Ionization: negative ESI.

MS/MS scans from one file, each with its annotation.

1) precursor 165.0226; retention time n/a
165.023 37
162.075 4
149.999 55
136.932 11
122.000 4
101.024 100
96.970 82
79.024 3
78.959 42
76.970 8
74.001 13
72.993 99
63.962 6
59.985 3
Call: Likely formula C5H10O4S ([M-H]-, ion C5H9O4S-). (p = 0.93).
Peak assignments: 165.023 C5H9O4S- (precursor) | 101.024 C4H5O3- (CH4OS lost) | 76.970 CHO2S- (C4H8O2 lost) | 72.993 C2HO3- (C3H8OS lost)
Possible structures for C5H10O4S [M-H]- (probability): 2-hydroxy-4-methylsulfinylbutanoic acid, CS(=O)CCC(O)C(=O)O 26% | not listed 74%

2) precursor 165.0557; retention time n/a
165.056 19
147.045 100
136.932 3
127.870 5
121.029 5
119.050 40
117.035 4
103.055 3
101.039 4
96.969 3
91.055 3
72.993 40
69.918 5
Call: Neutral formula C9H10O3 ([M-H]-); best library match 3-phenyllactic acid, SMILES O=C(O)C(O)Cc1ccccc1. Alternative with the same formula: Tropic acid (O=C(O)C(CO)c1ccccc1). Class: Phenylpropanoids and polyketides > Phenylpropanoic acids.
Peak assignments: 165.056 C9H9O3- (precursor) | 147.045 C9H7O2- (H2O lost) | 119.050 C8H7O- (CH2O2 lost) | 103.055 C8H7- (CH2O3 lost) | 91.055 C7H7- (C2H2O3 lost) | 72.993 C2HO3- (C7H8 lost)

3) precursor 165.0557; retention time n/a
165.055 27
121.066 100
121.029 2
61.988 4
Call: Ion formula C9H9O3-; adduct and structure open. (p = 1.00).
Peak assignments: 165.055 C9H9O3- (precursor) | 121.066 C8H9O- (CO2 lost)

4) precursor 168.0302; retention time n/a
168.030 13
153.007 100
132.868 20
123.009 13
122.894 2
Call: Likely formula C7H7NO4 ([M-H]-, ion C7H6NO4-). (p = 1.00).
Possible structures for C7H7NO4 [M-H]- (probability): 2-Methoxy-4-nitrophenol, COc1cc([N+](=O)[O-])ccc1O 13% | 2-Methoxy-5-nitrophenol, COc1ccc([N+](=O)[O-])cc1O 12% | 4-methoxy-2-nitrophenol, COc1ccc(O)c([N+](=O)[O-])c1 3% | not listed 72%

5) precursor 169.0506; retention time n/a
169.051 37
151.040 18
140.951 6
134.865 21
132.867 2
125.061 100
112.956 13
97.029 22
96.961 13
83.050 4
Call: Likely formula C8H10O4 ([M-H]-, ion C8H9O4-). (p = 0.96).
Peak assignments: 169.051 C8H9O4- (precursor) | 151.040 C8H7O3- (H2O lost) | 125.061 C7H9O2- (CO2 lost) | 97.029 C5H5O2- (C3H4O2 lost)
Possible structures for C8H10O4 [M-H]- (probability): cyclohex-4-ene-1,2-dicarboxylic acid, O=C(O)C1CC=CCC1C(=O)O 27% | Ficifuranone B, CC1=C(CCC(=O)O)COC1=O 4% | not listed 69%

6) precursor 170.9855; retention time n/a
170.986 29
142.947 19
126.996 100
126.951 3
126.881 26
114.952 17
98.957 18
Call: Likely formula C7H5ClO3 ([M-H]-, ion C7H4ClO3-). (p = 1.00).
Peak assignments: 170.986 C7H4ClO3- (precursor) | 126.996 C6H4ClO- (CO2 lost)
Possible structures for C7H5ClO3 [M-H]- (probability): 5-chlorosalicylic acid, O=C(O)c1cc(Cl)ccc1O 32% | Meta-Chloroperoxybenzoic acid, O=C(OO)c1cccc(Cl)c1 6% | 4-chloro-6-oxocyclohexa-2,4-diene-1-carboxylic acid, O=C(O)C1C=CC(Cl)=CC1=O 4% | 3-chloro-2-hydroxybenzoic acid, O=C(O)c1cccc(Cl)c1O 4% | not listed 54%

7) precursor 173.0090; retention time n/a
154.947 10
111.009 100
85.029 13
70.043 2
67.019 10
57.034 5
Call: Likely formula C6H6O6 ([M-H]-, ion C6H5O6-). Likely class: Carboxylic acids and derivatives. (p = 0.93).
Peak assignments: 111.009 C5H3O3- (CH2O3 lost) | 85.029 C4H5O2- (C2O4 lost) | 67.019 C4H3O- | 57.034 C3H5O-
Possible structures (probability): 4-hydroxy-2,6-dioxooxane-4-carboxylic acid, O=C1CC(O)(C(=O)O)CC(=O)O1 as [M-H]- (in silico) 9% | Citric acid, O=C(O)CC(O)(CC(=O)O)C(=O)O as [M-H-H2O]- 8% | 5-oxooxolane-2,3-dicarboxylic acid, O=C1CC(C(=O)O)C(C(=O)O)O1 as [M-H]- 8% | Aconitic acid, O=C(O)C=C(CC(=O)O)C(=O)O as [M-H]- 7% | 2-(3-hydroxy-2,5-dioxooxolan-3-yl)acetic acid, O=C(O)CC1(O)CC(=O)OC1=O as [M-H]- (in silico) 3% | not listed 65%

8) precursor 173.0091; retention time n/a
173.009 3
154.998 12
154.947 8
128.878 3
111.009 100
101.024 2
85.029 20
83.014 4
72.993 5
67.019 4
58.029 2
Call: Likely formula C6H6O6 ([M-H]-, ion C6H5O6-). (p = 0.95).
Peak assignments: 173.009 C6H5O6- (precursor) | 111.009 C5H3O3- (CH2O3 lost) | 85.029 C4H5O2- (C2O4 lost) | 83.014 C4H3O2- (C2H2O4 lost) | 72.993 C2HO3-
Possible structures (probability): 5-oxooxolane-2,3-dicarboxylic acid, O=C1CC(C(=O)O)C(C(=O)O)O1 as [M-H]- 25% | Citric acid, O=C(O)CC(O)(CC(=O)O)C(=O)O as [M-H-H2O]- 12% | O=C1OC2C(O)C(=O)OC2C1O as [M-H]- 6% | 7,8-dihydroxy-2,5-dioxabicyclo[2.2.2]octane-3,6-dione, O=C1OC2C(=O)OC1C(O)C2O as [M-H]- 6% | 3-(carboxymethyl)-4-oxooxetane-2-carboxylic acid, O=C(O)CC1C(=O)OC1C(=O)O as [M-H]- 5% | not listed 46%
